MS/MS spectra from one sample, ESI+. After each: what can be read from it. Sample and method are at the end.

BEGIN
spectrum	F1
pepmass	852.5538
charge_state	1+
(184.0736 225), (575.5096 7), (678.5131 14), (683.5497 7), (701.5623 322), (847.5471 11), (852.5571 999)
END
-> Lipid: PC 42:11 (C50H78NO8P, [M+H]+). Eluted at 309 s.
Peak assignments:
- 184.0736: C5H15NO4P+
- 852.5571: C50H79NO8P+ precursor

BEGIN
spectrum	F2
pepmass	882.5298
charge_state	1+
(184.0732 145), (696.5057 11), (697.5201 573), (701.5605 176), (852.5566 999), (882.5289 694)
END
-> Lipid: PS 44:11 (C50H76NO10P, [M+H]+). Eluted at 310 s.

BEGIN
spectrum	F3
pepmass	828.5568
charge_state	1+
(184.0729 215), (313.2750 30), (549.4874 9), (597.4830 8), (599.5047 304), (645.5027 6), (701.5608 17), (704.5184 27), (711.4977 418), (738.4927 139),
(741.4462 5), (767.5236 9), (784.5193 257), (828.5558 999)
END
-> phosphatidylcholine; PC 40:9; C48H78NO8P; [M+H]+. Eluted at 320 s.
Peak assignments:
- 184.0729: C5H15NO4P+
- 313.2750: C19H37O3+
- 599.5047: C39H67O4+
- 828.5558: C48H79NO8P+ precursor

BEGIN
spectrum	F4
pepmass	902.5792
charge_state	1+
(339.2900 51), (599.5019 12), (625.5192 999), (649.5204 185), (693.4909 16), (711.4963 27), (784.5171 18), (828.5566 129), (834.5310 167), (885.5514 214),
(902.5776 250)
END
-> Level 3: PI 38:5 | C47H81O13P | [M+NH4]+. Eluted at 320 s.
Peak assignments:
- 339.2900: C21H39O3+
- 885.5514: C47H82O13P+ loss of NH3
- 902.5776: C47H85NO13P+ precursor

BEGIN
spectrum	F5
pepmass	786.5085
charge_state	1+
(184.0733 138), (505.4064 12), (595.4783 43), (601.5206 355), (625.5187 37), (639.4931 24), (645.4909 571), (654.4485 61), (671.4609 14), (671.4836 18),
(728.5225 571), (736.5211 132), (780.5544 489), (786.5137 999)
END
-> Level 4: C45H73NO8P+. Eluted at 325 s.
Peak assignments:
- 184.0733: C5H15NO4P+
- 601.5206: C39H69O4+
- 625.5187: C41H69O4+
- 639.4931: C41H68O3P+
- 645.4909: C43H65O4+
- 786.5137: C45H73NO8P+ precursor

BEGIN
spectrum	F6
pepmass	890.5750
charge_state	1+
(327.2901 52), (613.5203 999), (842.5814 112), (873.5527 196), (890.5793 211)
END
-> C46H85NO13P+; most likely C46H81O13P as [M+NH4]+. No structure assigned. Class: Glycerophospholipids. Eluted at 336 s.
Peak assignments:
- 327.2901: C20H39O3+
- 613.5203: C40H69O4+
- 873.5527: C46H82O13P+ loss of NH3
- 890.5793: C46H85NO13P+ precursor

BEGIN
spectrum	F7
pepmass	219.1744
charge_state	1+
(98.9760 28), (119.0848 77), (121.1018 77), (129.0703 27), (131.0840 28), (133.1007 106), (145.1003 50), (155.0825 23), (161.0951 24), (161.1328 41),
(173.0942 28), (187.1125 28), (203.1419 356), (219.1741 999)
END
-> The ion is C15H23O+. Eluted at 339 s.
Peak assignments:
- 119.0848: C9H11+
- 121.1018: C9H13+ loss of C6H10O
- 133.1007: C10H13+ loss of C5H10O
- 145.1003: C11H13+ loss of C4H10O
- 161.0951: C11H13O+ loss of C4H10
- 161.1328: C12H17+ loss of C3H6O
- 203.1419: C14H19O+ loss of CH4
- 219.1741: C15H23O+ precursor

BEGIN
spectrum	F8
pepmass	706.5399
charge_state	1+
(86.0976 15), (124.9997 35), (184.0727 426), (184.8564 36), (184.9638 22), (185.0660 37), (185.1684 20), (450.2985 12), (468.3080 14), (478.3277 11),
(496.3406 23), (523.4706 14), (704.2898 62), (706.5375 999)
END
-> [M+H]+ of PC 30:0, C38H76NO8P (rule-based lipid annotation). Eluted at 349 s.
Peak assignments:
- 124.9997: C2H6O4P+
- 184.0727: C5H15NO4P+
- 496.3406: C24H51NO7P+
- 706.5375: C38H77NO8P+ precursor

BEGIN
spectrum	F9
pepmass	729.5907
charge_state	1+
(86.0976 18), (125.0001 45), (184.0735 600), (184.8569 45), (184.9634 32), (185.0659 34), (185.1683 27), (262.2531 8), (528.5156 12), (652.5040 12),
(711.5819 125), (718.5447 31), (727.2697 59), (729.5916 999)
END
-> [M+H]+ of SM 36:2;O2, C41H81N2O6P (rule-based lipid annotation). Eluted at 354 s.
Peak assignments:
- 125.0001: C2H6O4P+
- 184.0735: C5H15NO4P+
- 711.5819: C41H80N2O5P+ loss of H2O
- 729.5916: C41H82N2O6P+ precursor

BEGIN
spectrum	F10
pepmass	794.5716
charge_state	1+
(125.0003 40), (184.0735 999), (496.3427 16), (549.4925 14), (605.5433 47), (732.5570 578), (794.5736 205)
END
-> The ion is C45H81NO8P+. Eluted at 357 s.
Peak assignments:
- 184.0735: C5H15NO4P+
- 794.5736: C45H81NO8P+ precursor

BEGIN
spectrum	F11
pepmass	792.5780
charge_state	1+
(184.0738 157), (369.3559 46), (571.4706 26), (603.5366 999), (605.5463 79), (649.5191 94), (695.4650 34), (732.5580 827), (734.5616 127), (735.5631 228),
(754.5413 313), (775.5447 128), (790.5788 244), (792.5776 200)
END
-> The ion is C42H83NO10P+. Class: Glycerophospholipids. Eluted at 359 s.
Peak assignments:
- 184.0738: C5H15NO4P+
- 603.5366: C39H71O4+
- 649.5191: C36H74O7P+
- 732.5580: C40H79NO8P+ loss of C2H4O2
- 775.5447: C42H80O10P+ loss of NH3
- 792.5776: C42H83NO10P+ precursor

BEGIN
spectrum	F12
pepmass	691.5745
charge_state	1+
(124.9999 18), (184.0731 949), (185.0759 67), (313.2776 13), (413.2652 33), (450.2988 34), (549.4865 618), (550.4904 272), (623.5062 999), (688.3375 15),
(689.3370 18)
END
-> sphingomyelin; SM 33:0;O2; C38H79N2O6P; [M+H]+. Eluted at 372 s.
Peak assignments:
- 184.0731: C5H15NO4P+
- 623.5062: C37H70NO4P+•

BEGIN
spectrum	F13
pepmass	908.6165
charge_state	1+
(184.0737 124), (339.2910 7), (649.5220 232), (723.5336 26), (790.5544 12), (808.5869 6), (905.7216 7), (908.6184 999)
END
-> Lipid: PC 46:11 (C54H86NO8P, [M+H]+). Eluted at 376 s.
Peak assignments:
- 184.0737: C5H15NO4P+
- 790.5544: C49H77NO5P+
- 908.6184: C54H87NO8P+ precursor

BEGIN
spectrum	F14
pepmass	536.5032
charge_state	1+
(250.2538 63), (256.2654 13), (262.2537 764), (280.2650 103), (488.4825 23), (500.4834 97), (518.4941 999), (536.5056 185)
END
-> The ion is C34H66NO3+. Class: Sphingolipids. Eluted at 377 s.
Peak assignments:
- 250.2538: C17H32N+
- 262.2537: C18H32N+
- 280.2650: C18H34NO+
- 500.4834: C34H62NO+ loss of 2 H2O
- 518.4941: C34H64NO2+ loss of H2O
- 536.5056: C34H66NO3+ precursor

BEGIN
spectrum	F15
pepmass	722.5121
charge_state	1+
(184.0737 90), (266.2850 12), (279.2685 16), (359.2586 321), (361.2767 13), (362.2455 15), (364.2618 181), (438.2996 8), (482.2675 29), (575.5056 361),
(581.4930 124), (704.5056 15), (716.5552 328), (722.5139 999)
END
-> The ion is C41H73NO7P+. Class: Glycerophospholipids. Eluted at 377 s.
Peak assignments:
- 184.0737: C5H15NO4P+
- 279.2685: C19H35O+
- 359.2586: C23H35O3+
- 482.2675: C25H41NO6P+
- 575.5056: C37H67O4+
- 581.4930: C39H65O3+
- 704.5056: C41H71NO6P+ loss of H2O
- 722.5139: C41H73NO7P+ precursor

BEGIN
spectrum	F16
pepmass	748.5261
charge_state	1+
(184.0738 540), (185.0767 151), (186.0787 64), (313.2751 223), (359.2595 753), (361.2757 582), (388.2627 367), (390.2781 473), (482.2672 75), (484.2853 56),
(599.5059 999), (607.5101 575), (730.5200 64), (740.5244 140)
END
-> The ion is C43H75NO7P+. Class: Glycerophospholipids. Eluted at 378 s.
Peak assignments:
- 184.0738: C5H15NO4P+
- 313.2751: C19H37O3+
- 359.2595: C23H35O3+
- 361.2757: C23H37O3+
- 482.2672: C25H41NO6P+
- 484.2853: C25H43NO6P+
- 599.5059: C39H67O4+
- 607.5101: C41H67O3+
- 730.5200: C43H73NO6P+ loss of H2O

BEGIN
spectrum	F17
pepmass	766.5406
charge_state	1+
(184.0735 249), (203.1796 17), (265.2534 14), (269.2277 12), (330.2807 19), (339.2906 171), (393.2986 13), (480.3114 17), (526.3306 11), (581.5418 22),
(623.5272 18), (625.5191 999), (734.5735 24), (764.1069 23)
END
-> The ion is C43H77NO8P+. Class: Glycerophospholipids. Eluted at 385 s.
Peak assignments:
- 184.0735: C5H15NO4P+
- 339.2906: C21H39O3+
- 625.5191: C41H69O4+

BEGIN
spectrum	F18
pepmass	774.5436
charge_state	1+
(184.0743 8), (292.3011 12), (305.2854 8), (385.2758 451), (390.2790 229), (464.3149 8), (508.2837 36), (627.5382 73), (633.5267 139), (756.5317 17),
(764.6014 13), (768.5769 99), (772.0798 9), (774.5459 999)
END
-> The ion is C45H77NO7P+. Class: Glycerophospholipids. Eluted at 396 s.
Peak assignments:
- 385.2758: C25H37O3+
- 508.2837: C27H43NO6P+
- 633.5267: C43H69O3+
- 774.5459: C45H77NO7P+ precursor

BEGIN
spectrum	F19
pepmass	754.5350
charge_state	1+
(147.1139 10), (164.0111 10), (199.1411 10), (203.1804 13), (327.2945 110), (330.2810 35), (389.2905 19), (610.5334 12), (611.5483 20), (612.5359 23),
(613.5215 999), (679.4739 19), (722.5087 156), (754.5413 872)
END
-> C42H77NO8P+; most likely C42H76NO8P as [M+H]+. No structure assigned. Class: Glycerophospholipids. Eluted at 398 s.
Peak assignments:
- 327.2945: C23H37N+•
- 613.5215: C40H69O4+
- 722.5087: C41H73NO7P+ loss of CH4O
- 754.5413: C42H77NO8P+ precursor

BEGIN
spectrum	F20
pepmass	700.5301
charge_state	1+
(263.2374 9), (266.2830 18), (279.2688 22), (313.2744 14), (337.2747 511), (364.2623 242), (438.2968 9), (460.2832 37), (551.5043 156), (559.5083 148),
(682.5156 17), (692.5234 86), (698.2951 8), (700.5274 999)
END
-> C39H75NO7P+; most likely C39H74NO7P as [M+H]+. No structure assigned. Class: Glycerophospholipids. Eluted at 400 s.
Peak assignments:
- 279.2688: C19H35O+
- 337.2747: C21H37O3+
- 460.2832: C23H43NO6P+
- 551.5043: C35H67O4+
- 559.5083: C37H67O3+
- 700.5274: C39H75NO7P+ precursor

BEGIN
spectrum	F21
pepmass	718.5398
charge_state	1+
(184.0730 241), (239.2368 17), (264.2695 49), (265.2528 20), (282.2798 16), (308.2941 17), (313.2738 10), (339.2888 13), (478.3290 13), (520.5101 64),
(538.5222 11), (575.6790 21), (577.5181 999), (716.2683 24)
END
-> The ion is C39H77NO8P+. Class: Glycerophospholipids. Eluted at 405 s.
Peak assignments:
- 184.0730: C5H15NO4P+
- 264.2695: C18H34N+
- 520.5101: C34H66NO2+
- 577.5181: C37H69O4+

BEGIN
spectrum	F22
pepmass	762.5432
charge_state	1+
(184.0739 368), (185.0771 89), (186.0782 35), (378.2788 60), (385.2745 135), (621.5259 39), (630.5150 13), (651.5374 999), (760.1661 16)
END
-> The ion is C44H77NO7P+. Class: Glycerophospholipids. Eluted at 410 s.
Peak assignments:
- 184.0739: C5H15NO4P+
- 651.5374: C43H71O4+

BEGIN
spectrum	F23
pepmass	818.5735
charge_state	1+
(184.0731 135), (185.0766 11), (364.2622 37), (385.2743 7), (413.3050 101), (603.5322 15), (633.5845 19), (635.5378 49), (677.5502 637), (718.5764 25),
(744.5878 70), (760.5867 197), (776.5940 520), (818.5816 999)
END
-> The ion is best explained as C47H81NO8P+. Eluted at 413 s.
Peak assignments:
- 184.0731: C5H15NO4P+
- 677.5502: C45H73O4+

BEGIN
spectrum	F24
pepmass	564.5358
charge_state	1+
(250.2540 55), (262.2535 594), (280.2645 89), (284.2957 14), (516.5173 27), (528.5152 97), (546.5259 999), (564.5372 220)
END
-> The ion is C36H70NO3+. Eluted at 415 s.
Peak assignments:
- 250.2540: C17H32N+
- 262.2535: C18H32N+
- 280.2645: C18H34NO+
- 528.5152: C36H66NO+ loss of 2 H2O
- 546.5259: C36H68NO2+ loss of H2O
- 564.5372: C36H70NO3+ precursor

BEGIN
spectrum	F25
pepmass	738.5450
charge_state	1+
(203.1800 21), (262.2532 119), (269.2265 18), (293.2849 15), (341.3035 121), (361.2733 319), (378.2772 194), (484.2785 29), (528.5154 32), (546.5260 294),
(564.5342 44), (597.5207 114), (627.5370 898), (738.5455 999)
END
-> Best ion formula, uncertain: C42H77NO7P+. Eluted at 415 s.
Peak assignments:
- 262.2532: C18H32N+
- 341.3035: C21H41O3+
- 361.2733: C23H37O3+
- 546.5260: C36H68NO2+
- 564.5342: C36H70NO3+
- 597.5207: C40H69O3+
- 627.5370: C41H71O4+
- 738.5455: C42H77NO7P+ precursor

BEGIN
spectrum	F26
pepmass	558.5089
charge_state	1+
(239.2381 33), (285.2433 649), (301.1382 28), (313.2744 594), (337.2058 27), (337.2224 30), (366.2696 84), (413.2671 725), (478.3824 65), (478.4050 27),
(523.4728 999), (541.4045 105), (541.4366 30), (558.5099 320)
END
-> [M+NH4]+ of DG 14:0_16:0, C33H64O5 (rule-based lipid annotation). Eluted at 439 s.
Peak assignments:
- 285.2433: C17H33O3+
- 313.2744: C19H37O3+
- 523.4728: C33H63O4+ loss of H2O + NH3
- 558.5099: C33H68NO5+ precursor

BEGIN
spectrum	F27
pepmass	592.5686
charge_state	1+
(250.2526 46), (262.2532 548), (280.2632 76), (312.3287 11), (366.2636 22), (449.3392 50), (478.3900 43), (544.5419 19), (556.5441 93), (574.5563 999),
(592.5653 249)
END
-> The ion is C38H74NO3+. Eluted at 452 s.
Peak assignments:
- 250.2526: C17H32N+
- 262.2532: C18H32N+
- 280.2632: C18H34NO+
- 556.5441: C38H70NO+ loss of 2 H2O
- 574.5563: C38H72NO2+ loss of H2O
- 592.5653: C38H74NO3+ precursor

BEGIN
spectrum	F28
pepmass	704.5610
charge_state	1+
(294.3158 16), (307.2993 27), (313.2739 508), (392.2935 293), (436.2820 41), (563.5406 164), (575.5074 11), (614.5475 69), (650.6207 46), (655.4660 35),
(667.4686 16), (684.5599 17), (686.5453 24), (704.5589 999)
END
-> C39H79NO7P+; most likely C39H78NO7P as [M+H]+. No structure assigned. Class: Glycerophospholipids. Eluted at 452 s.
Peak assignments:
- 307.2993: C21H39O+
- 313.2739: C19H37O3+
- 392.2935: C20H43NO4P+
- 436.2820: C21H43NO6P+
- 563.5406: C37H71O3+
- 686.5453: C39H77NO6P+ loss of H2O
- 704.5589: C39H79NO7P+ precursor

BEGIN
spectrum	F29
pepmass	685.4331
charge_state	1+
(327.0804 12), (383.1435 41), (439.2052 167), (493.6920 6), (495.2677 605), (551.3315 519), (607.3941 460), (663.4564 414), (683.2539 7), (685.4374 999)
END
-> [M+Na]+ of C42H63O4P. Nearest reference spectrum Tris(2,4-di-tert-butylphenyl)phosphate, CC(C)(C)c1ccc(OP(=O)(Oc2ccc(C(C)(C)C)cc2C(C)(C)C)Oc2ccc(C(C)(C)C)cc2C(C)(C)C)c(C(C)(C)C)c1; the fit is partial, so an isomer is as likely. Compound class: Organic phosphoric acids and derivatives. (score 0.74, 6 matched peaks). Eluted at 454 s.
Peak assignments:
- 383.1435: C22H24O4P+
- 439.2052: C26H32O4P+
- 551.3315: C34H48O4P+
- 607.3941: C38H56O4P+ loss of C4H7Na
- 685.4374: C42H63NaO4P+ precursor

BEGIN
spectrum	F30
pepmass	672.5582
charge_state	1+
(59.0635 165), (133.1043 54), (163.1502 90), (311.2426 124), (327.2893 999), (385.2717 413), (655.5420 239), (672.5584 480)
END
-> Best ion formula, uncertain: C42H74NO5+. Eluted at 458 s.
Peak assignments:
- 327.2893: C20H39O3+
- 385.2717: C25H37O3+
- 672.5584: C42H74NO5+ precursor

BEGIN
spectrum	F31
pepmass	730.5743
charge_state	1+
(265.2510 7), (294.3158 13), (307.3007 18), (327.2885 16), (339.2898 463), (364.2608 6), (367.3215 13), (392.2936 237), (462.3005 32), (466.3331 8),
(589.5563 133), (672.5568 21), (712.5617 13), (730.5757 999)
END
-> The ion is C41H81NO7P+. Class: Glycerophospholipids. Eluted at 458 s.
Peak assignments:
- 339.2898: C21H39O3+
- 462.3005: C23H45NO6P+
- 589.5563: C39H73O3+
- 730.5757: C41H81NO7P+ precursor

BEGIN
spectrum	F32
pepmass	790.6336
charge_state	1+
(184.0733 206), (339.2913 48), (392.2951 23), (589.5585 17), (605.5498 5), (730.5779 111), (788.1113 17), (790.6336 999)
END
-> phosphatidylcholine; PC 36:0; C44H88NO8P; [M+H]+. Eluted at 459 s.
Peak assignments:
- 184.0733: C5H15NO4P+
- 339.2913: C21H39O3+
- 730.5779: C41H81NO7P+ loss of C3H8O
- 790.6336: C44H89NO8P+ precursor

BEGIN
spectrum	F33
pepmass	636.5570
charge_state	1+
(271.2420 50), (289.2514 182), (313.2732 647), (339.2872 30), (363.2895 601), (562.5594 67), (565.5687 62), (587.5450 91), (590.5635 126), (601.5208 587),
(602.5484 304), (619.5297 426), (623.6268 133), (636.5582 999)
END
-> The ion is C39H74NO5+. Class: Glycerolipids. Eluted at 462 s.
Peak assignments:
- 271.2420: C20H31+
- 289.2514: C20H33O+
- 313.2732: C19H37O3+
- 339.2872: C21H39O3+
- 363.2895: C23H39O3+
- 562.5594: C37H72NO2+ loss of C2H2O3
- 601.5208: C39H69O4+ loss of H2O + NH3
- 619.5297: C39H71O5+ loss of NH3
- 636.5582: C39H74NO5+ precursor

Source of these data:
Source: Mus musculus
Sample metadata: time: 1 year old; material: retinal tissue; genotype: wild type
Dataset: Metabolomics Workbench ST000682 - GNPS - Retinal tissue knockout to study efflux of cholesterol (AGCA1/G1 double KO - TY and LysM cre) - part II
